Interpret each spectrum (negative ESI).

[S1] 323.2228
305.212 100 C19H29O3-
323.223 19 C19H31O4- (precursor)
59.014 6 C2H3O2-
261.224 5 C18H29O-
113.024 5 C5H5O3-
55.003 3
225.266 3
58.919 3
60.960 3
Result: C19H31O4-; most likely C19H32O4 as [M-H]-. No structure assigned. (p = 0.96). Energy setting: 27.5.

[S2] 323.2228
323.223 100 C19H31O4- (precursor)
261.222 68 C18H29O-
279.233 58 C18H31O2-
109.066 10 C7H9O-
245.191 3 C17H25O-
305.213 2
Result: C19H31O4-; most likely C19H32O4 as [M-H]-. No structure assigned. (p = 0.97). Energy setting: 27.5.

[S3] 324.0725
324.073 100 C14H14NO8- (precursor)
96.993 71 C4HO3-
178.051 66 C9H8NO3-
250.109 62
68.998 47 C3HO2-
163.027 36 C8H5NO3-•
264.051 26 C12H10NO6-
148.004 16
236.056 8 C11H10NO5-
161.024 7 C9H5O3-
233.033 6
191.022 6
164.035 6 C8H6NO3-
234.040 5 C11H8NO5-
Result: The ion is C14H14NO8-. (p = 0.99). Energy setting: 27.5.

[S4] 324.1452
250.108 100 C13H16NO4-
161.024 15 C9H5O3-
96.993 6 C4HO3-
179.035 6 C9H7O4-
134.037 6
135.045 5 C8H7O2-
178.051 4
68.998 4
Result: Tentative composition C16H22NO6-. (p = 0.89). Energy setting: 27.5.

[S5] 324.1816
130.087 100 C6H12NO2-
172.098 70 C8H14NO3-
128.108 4
324.182 3 C17H26NO5- (precursor)
Result: The ion is C17H26NO5-. (p = 0.97). Energy setting: 27.5.

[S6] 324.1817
130.087 100 C6H12NO2-
324.182 34 C17H26NO5- (precursor)
Result: The ion is C17H26NO5-. (p = 0.97). Energy setting: 27.5.

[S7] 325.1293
59.014 100 C2H3O2-
119.050 8 C8H7O-
71.014 7 C3H3O2-
283.119 4
101.024 3 C4H5O3-
85.030 3 C4H5O2-
Result: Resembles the [M-H]- spectrum of Salidroside (OCC1OC(OCCc2ccc(O)cc2)C(O)C(O)C1O, m/z 299.1136); the precursor differs by +C2H2. That gives C16H22O7 ([M-H]-). Probably C2H2 more (two carbons and a double bond); the site is not known. The link is tentative. Energy setting: 27.5.

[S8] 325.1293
59.014 100 C2H3O2-
119.050 14 C8H7O-
101.024 8 C4H5O3-
71.014 8 C3H3O2-
85.029 3
Result: C16H21O7-; most likely C16H22O7 as [M-H]-. No structure assigned. (p = 0.95). Energy setting: 27.5.

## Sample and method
Organism listed for the study: Selaginella moellendorffii
Acquired on: Q Exactive
Study: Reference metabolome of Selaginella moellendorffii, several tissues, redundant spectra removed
